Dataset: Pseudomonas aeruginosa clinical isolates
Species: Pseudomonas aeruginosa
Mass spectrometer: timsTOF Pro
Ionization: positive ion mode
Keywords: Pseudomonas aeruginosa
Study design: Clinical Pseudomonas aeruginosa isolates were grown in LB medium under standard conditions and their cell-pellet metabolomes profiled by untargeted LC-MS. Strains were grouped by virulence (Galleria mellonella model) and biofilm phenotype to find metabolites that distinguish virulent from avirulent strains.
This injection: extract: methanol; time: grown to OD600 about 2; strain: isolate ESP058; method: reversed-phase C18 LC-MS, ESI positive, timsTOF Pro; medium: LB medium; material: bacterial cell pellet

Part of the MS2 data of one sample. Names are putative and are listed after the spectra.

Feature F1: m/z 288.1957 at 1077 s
[64.980, 99] / [70.065, 64] "C4H8N+" / [86.094, 127] / [90.049, 81] / [90.976, 55] / [104.986, 75] / [110.071, 145] / [118.999, 75] / [121.015, 105] / [129.009, 59] / [130.066, 64] / [131.073, 57] / [142.065, 66] "C10H8N+" / [146.060, 598] "C9H8NO+" / [147.056, 79] / [147.069, 308] "C9H9NO+•" / [148.071, 35] / [155.999, 86] / [159.067, 62] / [170.061, 59] / [175.064, 637] "C10H9NO2+•" / [176.064, 92] / [176.074, 73] / [178.072, 37] / [184.070, 66] / [185.081, 59] / [187.058, 250] / [188.038, 48] / [188.071, 299] "C11H10NO2+" / [202.970, 48] / [206.883, 53] / [230.116, 81] / [288.195, 1000] "C18H26NO2+ precursor"
Feature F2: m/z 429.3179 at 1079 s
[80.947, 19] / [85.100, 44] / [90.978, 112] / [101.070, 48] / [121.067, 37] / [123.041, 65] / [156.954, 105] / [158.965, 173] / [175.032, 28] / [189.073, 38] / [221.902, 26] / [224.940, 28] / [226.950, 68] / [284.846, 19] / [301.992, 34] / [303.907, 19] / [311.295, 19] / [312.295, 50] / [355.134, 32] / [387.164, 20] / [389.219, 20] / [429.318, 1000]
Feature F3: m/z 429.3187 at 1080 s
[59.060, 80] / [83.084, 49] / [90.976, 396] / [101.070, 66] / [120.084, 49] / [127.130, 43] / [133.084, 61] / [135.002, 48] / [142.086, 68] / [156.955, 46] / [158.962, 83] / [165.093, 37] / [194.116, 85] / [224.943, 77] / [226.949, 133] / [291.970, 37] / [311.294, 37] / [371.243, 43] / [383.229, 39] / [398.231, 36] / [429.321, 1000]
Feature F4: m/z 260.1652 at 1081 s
[70.065, 24] / [85.065, 48] / [86.095, 32] / [91.055, 40] / [93.058, 30] / [104.051, 122] / [117.951, 16] / [118.068, 28] / [129.057, 37] / [130.065, 74] "C9H8N+" / [133.052, 32] / [142.067, 31] / [144.079, 11] / [146.061, 415] "C9H8NO+" / [146.825, 14] / [147.067, 329] "C9H9NO+•" / [148.075, 31] / [161.060, 15] / [171.093, 37] / [174.058, 46] / [175.063, 191] "C10H9NO2+•" / [176.068, 29] / [188.070, 45] "C11H10NO2+" / [203.082, 27] / [211.135, 23] / [225.127, 28] / [260.165, 1000] "C16H22NO2+ precursor"
Feature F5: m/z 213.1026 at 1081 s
[106.047, 55] / [140.051, 71] / [156.069, 79] / [167.062, 53] / [168.139, 51] / [169.076, 390] "C11H9N2+" / [170.085, 344] "C11H10N2+•" / [171.082, 33] / [190.041, 67] / [198.080, 431] "C12H10N2O+•" / [199.081, 91] / [213.101, 1000] "C13H13N2O+ precursor"
Feature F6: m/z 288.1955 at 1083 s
[65.039, 72] "C5H5+" / [75.025, 62] / [83.086, 78] "C6H11+" / [87.097, 115] / [90.976, 44] / [91.055, 94] / [104.050, 22] "C7H6N+" / [104.981, 100] / [112.113, 59] "C7H14N+" / [121.016, 50] / [129.057, 48] / [145.050, 59] / [146.060, 543] "C9H8NO+" / [147.068, 296] "C9H9NO+•" / [160.075, 59] "C10H10NO+" / [161.048, 53] / [170.059, 67] / [175.063, 331] "C10H9NO2+•" / [176.069, 140] / [186.057, 50] / [187.058, 45] / [188.072, 128] / [193.120, 76] / [193.129, 73] / [212.141, 62] / [285.137, 55] / [288.196, 1000] "C18H26NO2+ precursor"
Feature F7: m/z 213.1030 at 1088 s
[69.070, 72] / [75.024, 141] / [91.056, 111] / [117.058, 114] / [128.049, 114] "C9H6N+" / [143.060, 48] "C9H7N2+" / [144.070, 81] / [155.057, 198] / [169.076, 907] "C11H9N2+" / [170.083, 279] "C11H10N2+•" / [171.056, 96] "C10H7N2O+" / [198.080, 156] / [213.102, 1000] "C13H13N2O+ precursor"
Feature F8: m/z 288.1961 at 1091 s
[57.070, 65] "C4H9+" / [71.062, 40] / [71.085, 22] "C5H11+" / [78.975, 14] / [82.945, 52] / [85.066, 43] "C5H9O+" / [88.076, 60] "C4H10NO+" / [90.978, 33] / [93.056, 36] / [105.053, 22] / [113.060, 42] "C6H9O2+" / [116.072, 25] / [118.074, 36] / [119.072, 23] / [130.063, 33] / [133.051, 35] / [134.053, 37] / [139.015, 16] / [139.121, 15] / [142.106, 38] / [143.117, 29] / [146.060, 256] "C9H8NO+" / [147.068, 253] "C9H9NO+•" / [165.964, 22] / [174.055, 31] "C10H8NO2+" / [175.066, 102] / [176.064, 30] / [186.059, 27] / [187.056, 21] / [188.071, 171] "C11H10NO2+" / [190.082, 26] / [199.066, 17] / [207.088, 31] / [223.110, 32] / [223.159, 17] / [288.197, 1000] "C18H26NO2+ precursor"
Feature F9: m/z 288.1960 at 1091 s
[57.070, 53] "C4H9+" / [78.046, 49] "C6H6+•" / [82.944, 36] / [90.977, 49] / [93.056, 79] "C6H7N+•" / [103.978, 22] / [107.068, 30] / [110.072, 38] / [119.074, 35] / [120.079, 27] / [126.020, 27] / [129.059, 66] / [130.064, 101] / [132.047, 41] / [132.081, 43] "C9H10N+" / [133.052, 119] "C8H7NO+•" / [134.054, 38] / [142.065, 51] "C10H8N+" / [146.060, 257] "C9H8NO+" / [147.068, 276] "C9H9NO+•" / [148.073, 65] / [155.070, 29] / [160.039, 40] "C9H6NO2+" / [169.083, 22] / [174.053, 38] / [174.960, 31] / [175.063, 343] "C10H9NO2+•" / [176.064, 45] / [187.054, 47] / [188.070, 260] "C11H10NO2+" / [189.066, 33] / [231.066, 27] / [288.196, 1000] "C18H26NO2+ precursor"
Feature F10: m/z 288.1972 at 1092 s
[83.058, 137] / [88.075, 121] "C4H10NO+" / [90.978, 73] / [104.051, 118] / [105.034, 121] "C7H5O+" / [110.074, 118] / [117.069, 143] "C9H9+" / [120.044, 80] "C7H6NO+" / [120.080, 137] "C8H10N+" / [121.016, 76] / [130.065, 290] "C9H8N+" / [133.065, 64] "C9H9O+" / [142.065, 99] "C10H8N+" / [145.053, 111] "C9H7NO+•" / [146.061, 513] "C9H8NO+" / [147.068, 920] "C9H9NO+•" / [159.062, 169] / [169.085, 70] / [175.064, 644] / [176.062, 121] / [176.074, 124] / [177.074, 48] / [186.056, 76] / [187.059, 134] / [187.095, 159] / [188.071, 803] "C11H10NO2+" / [201.111, 80] / [223.104, 83] / [288.195, 1000] "C18H26NO2+ precursor"
Feature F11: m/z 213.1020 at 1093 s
[67.054, 30] / [99.063, 30] / [128.090, 12] / [144.084, 33] / [155.060, 36] "C10H7N2+" / [169.077, 219] "C11H9N2+" / [170.085, 125] "C11H10N2+•" / [198.078, 158] "C12H10N2O+•" / [199.081, 67] / [213.102, 1000] "C13H13N2O+ precursor"
Feature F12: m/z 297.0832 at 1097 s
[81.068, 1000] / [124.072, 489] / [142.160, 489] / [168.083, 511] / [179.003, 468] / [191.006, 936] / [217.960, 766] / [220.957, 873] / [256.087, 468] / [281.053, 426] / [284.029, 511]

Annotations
F1 (288.1957): Ion formula C18H26NO2+; adduct and structure open.
F2 (429.3179): Not annotated.
F3 (429.3187): Unknown.
F4 (260.1652): Tentative: 2-heptyl-3-hydroxy-4(1H)-Quinolone (C16H21NO2, [M+H]+), CCCCCCCc1[nH]c2ccccc2c(=O)c1O, or a close isomer.
F5 (213.1026): Formula C13H12N2O, ion [M+H]+. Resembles Harmine (c12[nH]c3cc(OC)ccc3c1ccnc2C) but not peak for peak; possibly an isomer.
F6 (288.1955): Ion formula C18H26NO2+; adduct and structure open.
F7 (213.1030): C13H12N2O, [M+H]+: Harmine or an isomer (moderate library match). COc1ccc2c(c1)[nH]c1c(C)nccc12
F8 (288.1961): Ion formula C18H26NO2+; adduct and structure open.
F9 (288.1960): Ion formula C18H26NO2+; adduct and structure open.
F10 (288.1972): Ion formula C18H26NO2+; adduct and structure open.
F11 (213.1020): C13H12N2O, seen as [M+H]+. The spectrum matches Harmine, COc1ccc2c(c1)[nH]c1c(C)nccc12 (MSI level 2).
F12 (297.0832): No annotation.
